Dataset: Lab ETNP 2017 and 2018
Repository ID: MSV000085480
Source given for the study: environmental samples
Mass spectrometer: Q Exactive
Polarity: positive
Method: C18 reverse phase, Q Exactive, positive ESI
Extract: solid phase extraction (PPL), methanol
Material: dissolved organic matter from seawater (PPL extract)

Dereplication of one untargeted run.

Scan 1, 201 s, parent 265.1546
122.060, int 4 C7H8NO+
164.107, int 3 C10H14NO+
178.122, int 4 C11H16NO+
202.123, int 4 C13H16NO+
206.118, int 7 C12H16NO2+
220.132, int 6
247.112, int 5
247.145, int 15 C14H19N2O2+
248.127, int 6 C14H18NO3+
265.155, int 100 C14H21N2O3+ (precursor)
Best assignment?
The ion is C14H21N2O3+.

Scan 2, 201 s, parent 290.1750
128.070, int 1 C6H10NO2+
197.119, int 2 C14H15N+•
212.143, int 12 C15H18N+
226.160, int 1 C16H20N+
245.128, int 1
254.154, int 5 C17H20NO+
255.122, int 1
272.133, int 1
272.165, int 6 C17H22NO2+
290.175, int 100 C17H24NO3+ (precursor)
Identity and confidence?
The ion is C17H24NO3+.

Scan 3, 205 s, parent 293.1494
124.076, int 7 C7H10NO+
138.091, int 7 C8H12NO+
229.135, int 10
233.130, int 6
247.145, int 6
257.129, int 15 C15H17N2O2+
275.138, int 44 C15H19N2O3+
275.174, int 8
276.123, int 9 C15H18NO4+
293.149, int 100 C15H21N2O4+ (precursor)
Which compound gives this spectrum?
The ion is C15H21N2O4+.
Ranked candidates for C15H20N2O4 [M+H]+: 0.08 Bripiodionen, CC(C)C1OC(=C2C(=O)C(CC(N)=O)N=C2O)C=CC1C; 0.04 Epiderstatin, CC1CC(C)C(O)=NC1=CC(=O)CC1CC(=O)N=C(O)C1; 0.88 none of these

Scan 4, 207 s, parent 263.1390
99.080, int 5 C6H11O+
124.076, int 3 C7H10NO+
199.123, int 4 C13H15N2+
206.117, int 4 C12H16NO2+
217.136, int 4
218.117, int 5 C13H16NO2+
227.120, int 5
245.129, int 24 C14H17N2O2+
246.113, int 5 C14H16NO3+
263.139, int 100 C14H19N2O3+ (precursor)
Best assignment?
The ion is C14H19N2O3+.

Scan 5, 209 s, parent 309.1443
124.076, int 7 C7H10NO+
219.113, int 15 C12H15N2O2+
245.128, int 5 C14H17N2O2+
246.113, int 7 C14H16NO3+
263.139, int 54 C14H19N2O3+
274.108, int 7 C15H16NO4+
291.133, int 35 C15H19N2O4+
291.170, int 10
292.116, int 25
309.143, int 100 C15H21N2O5+ (precursor)
Best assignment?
The ion is C15H21N2O5+.

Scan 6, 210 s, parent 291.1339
202.124, int 6 C13H16NO+
228.103, int 6 C14H14NO2+
245.129, int 11 C14H17N2O2+
246.113, int 6 C14H16NO3+
247.181, int 6
263.139, int 11 C14H19N2O3+
273.123, int 35 C15H17N2O3+
273.158, int 11
274.107, int 13 C15H16NO4+
291.134, int 100 C15H19N2O4+ (precursor)
What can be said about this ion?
The ion is C15H19N2O4+.

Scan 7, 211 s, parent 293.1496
136.076, int 6 C8H10NO+
138.091, int 4 C8H12NO+
177.127, int 6 C12H17O+
247.144, int 5 C14H19N2O2+
248.128, int 19 C14H18NO3+
257.128, int 6 C15H17N2O2+
258.112, int 5 C15H16NO3+
275.140, int 27 C15H19N2O3+
276.121, int 13
293.150, int 100 C15H21N2O4+ (precursor)
What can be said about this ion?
The ion is C15H21N2O4+.
Ranked candidates for C15H20N2O4 [M+H]+: 0.08 Bripiodionen, CC(C)C1OC(=C2C(=O)C(CC(N)=O)N=C2O)C=CC1C; 0.04 Epiderstatin, CC1CC(C)C(O)=NC1=CC(=O)CC1CC(=O)N=C(O)C1; 0.88 none of these

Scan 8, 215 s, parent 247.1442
186.115, int 2
201.139, int 17 C13H17N2+
203.155, int 2 C13H19N2+
229.134, int 60 C14H17N2O+
247.144, int 100 C14H19N2O2+ (precursor)
Identity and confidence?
The ion is C14H19N2O2+.

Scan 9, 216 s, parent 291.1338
124.076, int 8 C7H10NO+
135.080, int 4 C9H11O+
220.120, int 5 C12H16N2O2+•
228.102, int 4 C14H14NO2+
245.129, int 4 C14H17N2O2+
246.112, int 10 C14H16NO3+
273.123, int 16 C15H17N2O3+
273.159, int 11
274.108, int 7 C15H16NO4+
291.134, int 100 C15H19N2O4+ (precursor)
Annotation?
The ion is C15H19N2O4+.

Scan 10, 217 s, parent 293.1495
124.076, int 6 C7H10NO+
152.071, int 20 C8H10NO2+
154.086, int 4 C8H12NO2+
190.086, int 12 C11H12NO2+
206.118, int 4 C12H16NO2+
230.118, int 6 C14H16NO2+
248.128, int 6 C14H18NO3+
275.138, int 15 C15H19N2O3+
276.122, int 5
293.149, int 100 C15H21N2O4+ (precursor)
Which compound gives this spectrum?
Likely formula C15H20N2O4 ([M+H]+, ion C15H21N2O4+).
Ranked candidates for C15H20N2O4 [M+H]+: 0.10 Epiderstatin, CC1CC(C)C(O)=NC1=CC(=O)CC1CC(=O)N=C(O)C1; 0.05 Bripiodionen, CC(C)C1OC(=C2C(=O)C(CC(N)=O)N=C2O)C=CC1C; 0.85 none of these

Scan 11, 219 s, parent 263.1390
124.076, int 6 C7H10NO+
159.117, int 6 C12H15+
178.086, int 11 C10H12NO2+
205.122, int 5 C13H17O2+
218.118, int 10 C13H16NO2+
228.102, int 5 C14H14NO2+
245.130, int 39 C14H17N2O2+
245.166, int 6
246.112, int 10 C14H16NO3+
263.139, int 100 C14H19N2O3+ (precursor)
What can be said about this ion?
The ion is C14H19N2O3+.

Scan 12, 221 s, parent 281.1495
96.081, int 7 C6H10N+
122.060, int 8 C7H8NO+
124.076, int 17 C7H10NO+
190.122, int 5 C12H16NO+
208.134, int 12 C12H18NO2+
236.128, int 5 C13H18NO3+
253.154, int 12 C13H21N2O3+
263.139, int 5 C14H19N2O3+
264.123, int 4 C14H18NO4+
281.150, int 100 C14H21N2O4+ (precursor)
Annotation?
The ion is C14H21N2O4+.

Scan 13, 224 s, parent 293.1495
95.049, int 19 C6H7O+
124.076, int 7 C7H10NO+
136.076, int 15 C8H10NO+
139.076, int 8 C8H11O2+
213.103, int 41 C13H13N2O+
247.143, int 7
248.127, int 8 C14H18NO3+
275.140, int 21 C15H19N2O3+
276.122, int 8 C15H18NO4+
293.150, int 100 C15H21N2O4+ (precursor)
What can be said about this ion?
Likely formula C15H20N2O4 ([M+H]+, ion C15H21N2O4+).

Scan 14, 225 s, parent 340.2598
96.081, int 21 C6H10N+
113.107, int 10 C6H13N2+
114.091, int 21 C6H12NO+
209.165, int 49 C12H21N2O+
226.191, int 6 C12H24N3O+
227.175, int 21 C12H23N2O2+
322.249, int 100 C18H32N3O2+
340.259, int 88 C18H34N3O3+ (precursor)
What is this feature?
The ion is C18H34N3O3+. Class: Lactams.

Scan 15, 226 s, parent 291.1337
205.097, int 10 C11H13N2O2+
217.097, int 6 C12H13N2O2+
228.102, int 5 C14H14NO2+
230.117, int 6 C14H16NO2+
245.130, int 13
246.112, int 9 C14H16NO3+
273.123, int 20 C15H17N2O3+
273.159, int 9
274.106, int 9 C15H16NO4+
291.134, int 100 C15H19N2O4+ (precursor)
Annotation?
The ion is C15H19N2O4+.

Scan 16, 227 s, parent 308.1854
138.091, int 2 C8H12NO+
154.086, int 18 C8H12NO2+
182.154, int 3 C11H20NO+
263.140, int 3
264.196, int 35 C16H26NO2+
272.129, int 3
290.141, int 6
290.175, int 7 C17H24NO3+
291.137, int 5
308.186, int 100 C17H26NO4+ (precursor)
Which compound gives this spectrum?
Ion formula probably C17H26NO4+.

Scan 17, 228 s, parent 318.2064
96.081, int 6 C6H10N+
98.096, int 4 C6H12N+
245.177, int 4 C16H23NO+•
246.149, int 1 C15H20NO2+
282.124, int 4
300.131, int 4
300.161, int 2
301.123, int 1
301.155, int 2
318.206, int 100 C19H28NO3+ (precursor)
Annotation?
The ion is C19H28NO3+.

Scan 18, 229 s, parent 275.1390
110.060, int 6 C6H8NO+
146.060, int 8 C9H8NO+
148.075, int 10 C9H10NO+
161.133, int 23 C12H17+
214.123, int 12 C14H16NO+
240.103, int 6 C15H14NO2+
247.145, int 8 C14H19N2O2+
257.128, int 71 C15H17N2O2+
258.112, int 42 C15H16NO3+
275.139, int 100 C15H19N2O3+ (precursor)
Annotation?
The ion is C15H19N2O3+.

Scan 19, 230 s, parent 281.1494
96.081, int 6 C6H10N+
122.060, int 11 C7H8NO+
124.076, int 13 C7H10NO+
208.133, int 15 C12H18NO2+
236.128, int 12 C13H18NO3+
246.112, int 6 C14H16NO3+
253.154, int 15 C13H21N2O3+
263.140, int 6 C14H19N2O3+
264.122, int 8 C14H18NO4+
281.150, int 100 C14H21N2O4+ (precursor)
Identity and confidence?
The ion is C14H21N2O4+.

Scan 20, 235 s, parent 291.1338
124.076, int 49 C7H10NO+
133.101, int 14 C10H13+
136.076, int 5 C8H10NO+
202.122, int 7 C13H16NO+
245.129, int 54 C14H17N2O2+
246.112, int 5 C14H16NO3+
273.122, int 16 C15H17N2O3+
273.158, int 11
274.107, int 7 C15H16NO4+
291.133, int 100 C15H19N2O4+ (precursor)
Which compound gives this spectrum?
The ion is C15H19N2O4+.

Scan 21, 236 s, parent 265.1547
98.096, int 11 C6H12N+
110.060, int 12 C6H8NO+
124.075, int 10 C7H10NO+
136.076, int 12 C8H10NO+
202.122, int 11 C13H16NO+
204.139, int 10 C13H18NO+
220.133, int 21 C13H18NO2+
247.144, int 52 C14H19N2O2+
248.128, int 30 C14H18NO3+
265.154, int 100 C14H21N2O3+ (precursor)
Which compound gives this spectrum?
The ion is C14H21N2O3+.

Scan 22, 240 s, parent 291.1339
124.076, int 40 C7H10NO+
136.076, int 4 C8H10NO+
202.123, int 4 C13H16NO+
245.129, int 74 C14H17N2O2+
246.111, int 7
247.145, int 7 C14H19N2O2+
273.123, int 24 C15H17N2O3+
273.158, int 7
274.107, int 10 C15H16NO4+
291.134, int 100 C15H19N2O4+ (precursor)
Best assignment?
The ion is C15H19N2O4+.

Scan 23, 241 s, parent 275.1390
122.060, int 14 C7H8NO+
136.076, int 12 C8H10NO+
212.107, int 7 C14H14NO+
229.097, int 7 C13H13N2O2+
229.137, int 9
230.118, int 7 C14H16NO2+
242.105, int 7
243.113, int 30 C14H15N2O2+
257.129, int 91 C15H17N2O2+
275.139, int 100 C15H19N2O3+ (precursor)
What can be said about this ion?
The ion is C15H19N2O3+.

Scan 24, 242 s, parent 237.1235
96.044, int 4 C5H6NO+
98.060, int 12 C5H8NO+
140.071, int 13 C7H10NO2+
164.107, int 46 C10H14NO+
166.123, int 7 C10H16NO+
192.102, int 38 C11H14NO2+
209.130, int 3
219.114, int 4 C12H15N2O2+
220.097, int 6 C12H14NO3+
237.124, int 100 C12H17N2O3+ (precursor)
Best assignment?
The ion is C12H17N2O3+.

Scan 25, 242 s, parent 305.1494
259.146, int 4
287.139, int 60 C16H19N2O3+
305.150, int 100 C16H21N2O4+ (precursor)
Identity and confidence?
The ion is C16H21N2O4+.
Ranked candidates for C16H20N2O4 [M+H]+: 0.09 CC1CC2OC(=O)C3(CCN=N3)C2C(O)C2(C)C(=O)C=CC12; 0.05 CCC1C(=O)NC(C=C2NC(=O)C(CCC(=O)O)=C2C)=C1C; 0.04 CCC1=C(C=C2NC(=O)C(CCC(=O)O)=C2C)NC(=O)C1C; 0.82 none of these

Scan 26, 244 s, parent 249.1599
176.107, int 4 C11H14NO+
203.156, int 5
204.102, int 5 C12H14NO2+
204.138, int 17 C13H18NO+
216.125, int 4
231.112, int 3
231.150, int 53 C14H19N2O+
232.097, int 4
232.133, int 11 C14H18NO2+
249.160, int 100 C14H21N2O2+ (precursor)
Identity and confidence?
The ion is C14H21N2O2+.

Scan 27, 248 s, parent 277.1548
124.076, int 26 C7H10NO+
138.091, int 10 C8H12NO+
145.102, int 6 C11H13+
171.117, int 6 C13H15+
217.122, int 7 C14H17O2+
232.133, int 8 C14H18NO2+
242.118, int 7 C15H16NO2+
259.145, int 56 C15H19N2O2+
260.128, int 9 C15H18NO3+
277.155, int 100 C15H21N2O3+ (precursor)
What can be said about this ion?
The ion is C15H21N2O3+.

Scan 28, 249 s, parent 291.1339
124.076, int 100 C7H10NO+
126.055, int 19 C6H8NO2+
168.066, int 27 C8H10NO3+
202.123, int 6 C13H16NO+
230.118, int 6 C14H16NO2+
245.128, int 7 C14H17N2O2+
273.122, int 19
273.155, int 10
274.107, int 7 C15H16NO4+
291.133, int 61 C15H19N2O4+ (precursor)
Annotation?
The ion is C15H19N2O4+.

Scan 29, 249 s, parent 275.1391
110.060, int 33 C6H8NO+
111.068, int 13
146.060, int 4 C9H8NO+
148.075, int 5 C9H10NO+
160.076, int 4
212.107, int 4 C14H14NO+
229.135, int 10
240.102, int 12 C15H14NO2+
257.129, int 100 C15H17N2O2+
275.139, int 43 C15H19N2O3+ (precursor)
Identity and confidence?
The ion is C15H19N2O3+.

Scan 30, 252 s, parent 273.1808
96.081, int 60 C6H10N+
114.091, int 95 C6H12NO+
128.071, int 19 C6H10NO2+
129.091, int 39 C7H13O2+
146.118, int 16 C7H16NO2+
178.122, int 14 C11H16NO+
206.118, int 52 C12H16NO2+
224.128, int 80 C12H18NO3+
228.160, int 32 C12H22NO3+
256.154, int 100 C13H22NO4+
Annotation?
Likely formula C13H24N2O4 ([M+H]+, ion C13H25N2O4+). Class: Fatty Acyls.
Ranked candidates for C13H24N2O4 [M+H]+: 0.19 COC(=O)CCCCCNC(=O)CCCCC(N)=O (in silico); 0.81 none of these

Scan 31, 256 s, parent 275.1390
122.060, int 11 C7H8NO+
159.117, int 9 C12H15+
188.107, int 12 C12H14NO+
204.138, int 9 C13H18NO+
230.118, int 29 C14H16NO2+
231.113, int 18 C13H15N2O2+
242.105, int 10 C14H14N2O2+•
257.092, int 10
257.128, int 31 C15H17N2O2+
275.138, int 100 C15H19N2O3+ (precursor)
Best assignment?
The ion is C15H19N2O3+.

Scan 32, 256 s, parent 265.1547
121.101, int 12 C9H13+
147.117, int 69 C11H15+
149.133, int 37 C11H17+
178.122, int 8 C11H16NO+
192.138, int 28 C12H18NO+
203.106, int 12 C13H15O2+
220.133, int 14 C13H18NO2+
247.087, int 8
248.128, int 100 C14H18NO3+
265.154, int 16 C14H21N2O3+ (precursor)
Which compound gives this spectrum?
The ion is C14H21N2O3+.

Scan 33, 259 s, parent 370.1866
229.123, int 24 C15H17O2+
271.133, int 34 C17H19O3+
289.143, int 44 C17H21O4+
299.127, int 24 C18H19O4+
307.153, int 23 C17H23O5+
317.138, int 67 C18H21O5+
335.112, int 23
335.149, int 100 C18H23O6+
353.123, int 27
353.160, int 83 C18H25O7+
What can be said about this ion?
Likely formula C18H24O7 ([M+NH4]+, ion C18H28NO7+).

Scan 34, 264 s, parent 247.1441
159.117, int 5 C12H15+
173.096, int 7 C12H13O+
176.107, int 6 C11H14NO+
184.112, int 7 C13H14N+
187.112, int 22 C13H15O+
188.107, int 27 C12H14NO+
202.123, int 17 C13H16NO+
229.097, int 9
230.118, int 100 C14H16NO2+
247.144, int 37 C14H19N2O2+ (precursor)
Which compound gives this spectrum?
The ion is C14H19N2O2+.

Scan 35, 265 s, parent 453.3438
96.081, int 12 C6H10N+
113.107, int 6 C6H13N2+
114.091, int 30 C6H12NO+
209.165, int 36 C12H21N2O+
226.192, int 10 C12H24N3O+
228.160, int 9 C12H22NO3+
322.249, int 36 C18H32N3O2+
340.260, int 6 C18H34N3O3+
435.333, int 70 C24H43N4O3+
453.343, int 100 C24H45N4O4+ (precursor)
What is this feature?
The ion is C24H45N4O4+. Class: Lactams.

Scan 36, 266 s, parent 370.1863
243.138, int 20 C16H19O2+
271.133, int 29 C17H19O3+
289.144, int 47 C17H21O4+
299.127, int 16 C18H19O4+
307.154, int 24 C17H23O5+
317.138, int 56 C18H21O5+
317.174, int 25
335.112, int 21
335.149, int 100 C18H23O6+
353.160, int 59 C18H25O7+
Annotation?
Likely formula C18H24O7 ([M+NH4]+, ion C18H28NO7+).

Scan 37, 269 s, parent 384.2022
146.060, int 63
303.122, int 39 C17H19O5+
303.159, int 44 C18H23O4+
313.143, int 39 C19H21O4+
321.133, int 49 C17H21O6+
331.154, int 86 C19H23O5+
349.128, int 75
349.165, int 100 C19H25O6+
367.139, int 82
367.176, int 46 C19H27O7+
Identity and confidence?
The ion is C19H30NO7+.

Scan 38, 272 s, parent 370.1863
128.107, int 55
198.149, int 30 C11H20NO2+
226.144, int 47 C12H20NO3+
255.170, int 73
271.133, int 33 C17H19O3+
289.143, int 45 C17H21O4+
299.127, int 22 C18H19O4+
317.138, int 64 C18H21O5+
335.149, int 100 C18H23O6+
353.160, int 64 C18H25O7+
What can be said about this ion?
The ion is C18H28NO7+.
